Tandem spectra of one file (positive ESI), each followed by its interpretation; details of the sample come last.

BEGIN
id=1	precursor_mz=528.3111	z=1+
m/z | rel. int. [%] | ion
107.0492 | 26 | C7H7O+
109.1012 | 19 | C8H13+
135.1169 | 91 | C10H15+
147.1169 | 31 | C11H15+
173.1326 | 17 | C13H17+
175.1482 | 17 | C13H19+
281.2264 | 21 | C21H29+
297.2575 | 17 | C22H33+
422.2690 | 34 | C27H36NO3+
528.3106 | 100 | precursor
END
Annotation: Ion C34H42NO4+, likely [M+H]+ of C34H41NO4; structure open. Confidence 0.94. Elutes at 8.4 min.
Chance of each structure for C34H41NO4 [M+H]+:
  Phomapyrrolidone B, CC1=CC2(C)C(=C(C)C3C4CC(C)CC(C)C4C4Oc5ccc(cc5)CC5C(O)=NC(=O)C5C(=O)C2C43)C1C 10%
  not listed 90%

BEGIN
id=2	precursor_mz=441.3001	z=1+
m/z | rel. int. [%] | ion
57.0702 | 12 | C4H9+
69.0700 | 52 | C5H9+
83.0855 | 19 | C6H11+
95.0855 | 14 | C7H11+
107.0855 | 13 | C8H11+
109.0648 | 24 | C7H9O+
149.1325 | 44 | C11H17+
191.1067 | 19 | C12H15O2+
315.2317 | 100 | C21H31O2+
316.2351 | 14 | 
END
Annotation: Best ion formula, uncertain: C28H41O4+. Confidence 0.88. Elutes at 8.5 min.

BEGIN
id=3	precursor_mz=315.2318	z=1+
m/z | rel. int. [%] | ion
57.0702 | 8 | C4H9+
69.0700 | 40 | C5H9+
81.0699 | 6 | C6H9+
83.0855 | 12 | C6H11+
93.0699 | 10 | C7H9+
95.0855 | 8 | C7H11+
107.0856 | 10 | C8H11+
121.1012 | 8 | C9H13+
149.1325 | 20 | C11H17+
315.2316 | 100 | precursor
END
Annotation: Ion formula C21H31O2+; adduct and structure open. Confidence 1.00. Possibly an in-source product of scan 2. Elutes at 8.5 min.

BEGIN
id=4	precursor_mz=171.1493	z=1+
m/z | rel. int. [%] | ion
55.0546 | 2 | C4H7+
72.0445 | 28 | C3H6NO+ (C6H13N lost)
83.0855 | 7 | C6H11+ (C3H8N2O lost)
84.0444 | 5 | C4H6NO+ (C5H13N lost)
89.0710 | 56 | C3H9N2O+ (C6H10 lost)
111.0443 | 1 | 
125.0599 | 2 | 
130.0500 | 11 | 
153.0911 | 2 | 
171.1492 | 100 | precursor
END
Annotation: Ion C9H19N2O+, likely [M+H]+ of C9H18N2O; structure open. Confidence 0.94. Elutes at 8.5 min.
Chance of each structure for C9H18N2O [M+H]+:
  3-Cyclohexyl-1,1-dimethylurea, CN(C)C(=O)NC1CCCCC1 14%
  not listed 86%

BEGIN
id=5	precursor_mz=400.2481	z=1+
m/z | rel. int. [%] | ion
84.0444 | 15 | C4H6NO+
105.0700 | 22 | C8H9+
107.0856 | 19 | C8H11+
145.1012 | 30 | C11H13+
159.1169 | 14 | C12H15+
178.0863 | 16 | C10H12NO2+
196.0970 | 39 | C10H14NO3+
201.1639 | 100 | C15H21+
382.2373 | 18 | C24H32NO3+ (H2O lost)
400.2480 | 35 | precursor
END
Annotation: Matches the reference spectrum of Altersetin. Formula C24H33NO4, ion [M+H]+, structure CC=CC=CC1C=CC2CC(C)CCC2C1(C)C(O)=C1C(=O)C(C(C)O)N=C1O. Ambiguous: CC=CC=CC1C=CC2CC(C)CCC2C1(C)C(=O)c1c(O)[nH]c(C(C)O)c1O fits too. Elutes at 8.5 min.

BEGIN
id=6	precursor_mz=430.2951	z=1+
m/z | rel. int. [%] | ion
161.1325 | 11 | C12H17+
170.1176 | 32 | C9H16NO2+
182.1177 | 26 | C10H16NO2+
214.1074 | 100 | C10H16NO4+
340.2269 | 11 | C22H30NO2+ (C4H10O2 lost)
358.2376 | 12 | C22H32NO3+ (C4H8O lost)
394.2738 | 17 | C26H36NO2+ (2 H2O lost)
412.2844 | 82 | C26H38NO3+ (H2O lost)
413.2878 | 15 | 
430.2944 | 20 | precursor
END
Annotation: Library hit: CCC(C)c1c(O)c(C(=O)C2C3C(C)CC(C)CC3C=CC2C2(C)OC2C)c(O)n1C; C26H39NO4; [M+H]+. Elutes at 8.5 min.

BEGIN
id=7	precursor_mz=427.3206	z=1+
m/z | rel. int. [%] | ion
57.0702 | 20 | C4H9+
69.0700 | 100 | C5H9+
83.0855 | 30 | C6H11+
151.0754 | 16 | C9H11O2+
169.0496 | 18 | 
195.0653 | 25 | 
241.0707 | 25 | 
381.3156 | 15 | C27H41O+ (CH2O2 lost)
409.3113 | 34 | C28H41O2+ (H2O lost)
427.3211 | 48 | precursor
END
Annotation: Ion formula C28H43O3+; adduct and structure open. Confidence 1.00. Elutes at 8.5 min.

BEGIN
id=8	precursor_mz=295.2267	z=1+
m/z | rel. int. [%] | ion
67.0544 | 51 | C5H7+
69.0700 | 29 | C5H9+
81.0699 | 67 | C6H9+
93.0700 | 57 | C7H9+
95.0856 | 46 | C7H11+
107.0856 | 35 | C8H11+
109.1012 | 29 | C8H13+
121.1012 | 38 | C9H13+
133.1013 | 29 | C10H13+
277.2163 | 100 | C18H29O2+ (H2O lost)
END
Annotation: Ion formula C18H31O3+; adduct and structure open. Confidence 1.00. Elutes at 8.6 min.

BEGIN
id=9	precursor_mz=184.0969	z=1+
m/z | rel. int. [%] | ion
114.9563 | 7 | 
116.9719 | 8 | 
117.9797 | 10 | 
125.0598 | 25 | C7H9O2+ (C2H5NO lost)
132.9669 | 8 | 
139.0754 | 33 | C8H11O2+ (CH3NO lost)
161.9695 | 6 | 
166.0861 | 9 | C9H12NO2+ (H2O lost)
167.0703 | 21 | C9H11O3+ (NH3 lost)
184.0968 | 100 | precursor
END
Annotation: Ion formula C9H14NO3+; adduct and structure open. Confidence 0.99. Elutes at 8.6 min.

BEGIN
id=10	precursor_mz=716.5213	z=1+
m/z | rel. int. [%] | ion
57.0702 | 3 | 
71.0856 | 3 | 
81.0699 | 3 | 
95.0855 | 3 | 
282.2791 | 15 | C18H36NO+
306.2791 | 100 | C20H36NO+
307.2824 | 13 | 
313.2736 | 27 | C19H37O3+
314.2770 | 3 | 
337.2735 | 4 | 
END
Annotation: Ion formula C39H75NO8P+; adduct and structure open. Class: Glycerophospholipids. Confidence 0.96. Elutes at 8.6 min.

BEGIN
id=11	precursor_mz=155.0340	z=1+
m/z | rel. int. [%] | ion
58.0654 | 6 | 
90.0007 | 5 | 
109.0285 | 28 | C6H5O2+ (CH2O2 lost)
113.0167 | 20 | 
114.0166 | 11 | 
114.0914 | 29 | 
127.0390 | 53 | C6H7O3+ (CO lost)
137.0234 | 100 | C7H5O3+ (H2O lost)
138.0268 | 6 | 
155.0339 | 9 | precursor
END
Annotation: Ion C7H7O4+, likely [M+H]+ of C7H6O4; structure open. Confidence 0.99. Elutes at 8.6 min.
Chance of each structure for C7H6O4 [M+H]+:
  Xylaric acid, O=C(O)Cc1coccc1=O 8%
  2,3-Dihydroxybenzoic acid, O=C(O)c1cccc(O)c1O 5%
  3,7-Dihydroxytropolone, O=c1c(O)cccc(O)c1O 3%
  not listed 84%

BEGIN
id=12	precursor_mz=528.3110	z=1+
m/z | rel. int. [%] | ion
109.1012 | 25 | C8H13+
133.1013 | 23 | C10H13+
135.1169 | 86 | C10H15+
147.1169 | 32 | C11H15+
173.1326 | 23 | C13H17+
175.1482 | 23 | C13H19+
297.2576 | 35 | C22H33+
323.2369 | 27 | C23H31O+
418.2013 | 30 | C26H28NO4+
528.3111 | 100 | precursor
END
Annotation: Ion C34H42NO4+, likely [M+H]+ of C34H41NO4; structure open. Confidence 0.95. Elutes at 8.6 min.
Chance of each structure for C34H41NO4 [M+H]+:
  Phomapyrrolidone B, CC1=CC2(C)C(=C(C)C3C4CC(C)CC(C)C4C4Oc5ccc(cc5)CC5C(O)=NC(=O)C5C(=O)C2C43)C1C 10%
  not listed 90%

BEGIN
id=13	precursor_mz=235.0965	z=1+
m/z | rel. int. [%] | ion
57.0702 | 7 | C4H9+
159.1169 | 6 | 
161.0961 | 7 | C11H13O+ (C2H2O3 lost)
175.0755 | 11 | C11H11O2+ (C2H4O2 lost)
179.1068 | 11 | C11H15O2+ (C2O2 lost)
185.0598 | 6 | C12H9O2+ (CH6O2 lost)
189.0912 | 13 | C12H13O2+ (CH2O2 lost)
191.0703 | 47 | C11H11O3+ (C2H4O lost)
217.0860 | 40 | C13H13O3+ (H2O lost)
235.0965 | 100 | precursor
END
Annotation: Ion C13H15O4+, likely [M+H]+ of C13H14O4; structure open. Confidence 0.82. Elutes at 8.6 min.

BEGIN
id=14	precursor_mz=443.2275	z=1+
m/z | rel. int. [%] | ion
69.0700 | 4 | C5H9+
71.0856 | 28 | C5H11+
81.0336 | 6 | C5H5O+
97.0285 | 5 | C5H5O2+
99.0805 | 31 | C6H11O+
109.0285 | 100 | C6H5O2+
110.0318 | 4 | 
127.0390 | 55 | C6H7O3+
139.0391 | 5 | C7H7O3+
169.0496 | 26 | C8H9O4+
END
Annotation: Ion formula C22H35O9+; adduct and structure open. Confidence 0.97. Elutes at 8.6 min.

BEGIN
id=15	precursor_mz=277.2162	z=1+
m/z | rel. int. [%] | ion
67.0544 | 15 | C5H7+
81.0699 | 19 | C6H9+
93.0699 | 21 | C7H9+
95.0856 | 14 | C7H11+
107.0856 | 17 | C8H11+
121.1012 | 18 | C9H13+
135.1169 | 14 | C10H15+
147.1169 | 15 | C11H15+
217.1952 | 19 | C16H25+ (C2H4O2 lost)
277.2163 | 100 | precursor
END
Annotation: Ion formula C18H29O2+; adduct and structure open. Confidence 1.00. Elutes at 8.6 min.

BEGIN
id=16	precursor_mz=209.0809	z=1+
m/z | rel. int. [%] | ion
117.9596 | 9 | 
139.0755 | 9 | C8H11O2+ (C3H2O2 lost)
149.0599 | 11 | C9H9O2+ (C2H4O2 lost)
151.0391 | 53 | C8H7O3+ (C3H6O lost)
154.0499 | 48 | 
165.0547 | 17 | C9H9O3+ (C2H4O lost)
167.0704 | 100 | C9H11O3+ (C2H2O lost)
168.0639 | 9 | 
191.0703 | 16 | C11H11O3+ (H2O lost)
209.0807 | 38 | precursor
END
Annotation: Ion C11H13O4+, likely [M+H]+ of C11H12O4; structure open. Confidence 0.93. Elutes at 8.6 min.
Chance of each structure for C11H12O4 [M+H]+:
  Cc1cc(O)cc2c1C(=O)CC(C)(O)O2 (in silico) 8%
  1-(2,4-dihydroxy-6-methylphenyl)butane-1,3-dione, CC(=O)CC(=O)c1c(C)cc(O)cc1O 7%
  2,5-dihydroxy-2,8-dimethyl-3H-chromen-4-one, Cc1ccc(O)c2c1OC(C)(O)CC2=O 3%
  2,5-dihydroxy-2,6-dimethyl-3H-chromen-4-one, Cc1ccc2c(c1O)C(=O)CC(C)(O)O2 3%
  not listed 79%

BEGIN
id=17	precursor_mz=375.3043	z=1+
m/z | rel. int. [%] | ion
69.0700 | 35 | C5H9+
81.0700 | 9 | C6H9+
83.0856 | 11 | C6H11+
95.0856 | 11 | C7H11+
109.1012 | 10 | C8H13+
157.1012 | 9 | C12H13+
249.1638 | 25 | C19H21+
250.1709 | 15 | C19H22+•
251.1793 | 14 | C19H23+
375.3036 | 100 | precursor
END
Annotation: Ion formula C28H39+; adduct and structure open. Confidence 1.00. Elutes at 8.6 min.

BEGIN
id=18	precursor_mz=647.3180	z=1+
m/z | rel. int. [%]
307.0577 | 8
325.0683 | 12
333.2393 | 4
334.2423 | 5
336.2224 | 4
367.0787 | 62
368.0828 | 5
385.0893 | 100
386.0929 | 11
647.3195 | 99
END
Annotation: No confident match or formula. Elutes at 8.6 min.

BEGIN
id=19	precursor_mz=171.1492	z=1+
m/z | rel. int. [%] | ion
55.0546 | 2 | C4H7+
72.0445 | 29 | C3H6NO+ (C6H13N lost)
83.0855 | 8 | C6H11+ (C3H8N2O lost)
84.0444 | 5 | C4H6NO+ (C5H13N lost)
89.0710 | 54 | C3H9N2O+ (C6H10 lost)
90.0741 | 1 | 
109.1011 | 1 | 
130.0500 | 10 | 
153.0909 | 1 | 
171.1492 | 100 | precursor
END
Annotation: Ion C9H19N2O+, likely [M+H]+ of C9H18N2O; structure open. Confidence 0.94. Elutes at 8.7 min.
Chance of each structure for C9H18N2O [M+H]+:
  3-Cyclohexyl-1,1-dimethylurea, CN(C)C(=O)NC1CCCCC1 14%
  not listed 86%

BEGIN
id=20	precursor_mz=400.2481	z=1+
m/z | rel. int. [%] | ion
81.0700 | 11 | C6H9+
105.0700 | 20 | C8H9+
107.0856 | 16 | C8H11+
145.1013 | 28 | C11H13+
159.1169 | 13 | C12H15+
178.0863 | 14 | C10H12NO2+
196.0970 | 35 | C10H14NO3+
201.1639 | 100 | C15H21+
382.2373 | 21 | C24H32NO3+ (H2O lost)
400.2477 | 40 | precursor
END
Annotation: Formula C24H33NO4, ion [M+H]+. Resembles Altersetin (CC=CC=CC1C=CC2CC(C)CCC2C1(C)C(O)=C1C(=O)C(C(C)O)N=C1O) but not peak for peak; possibly an isomer. Could also be CC=CC=CC1C=CC2CC(C)CCC2C1(C)C(=O)c1c(O)[nH]c(C(C)O)c1O. Elutes at 8.7 min.

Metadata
Source: Alternaria
MS platform: Q Exactive
Extract: ethyl acetate
Method: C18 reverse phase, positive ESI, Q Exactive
Time: 3 weeks
Material: fungal culture extract
Project: Chemical and Genetic Fungal Diversity
Repository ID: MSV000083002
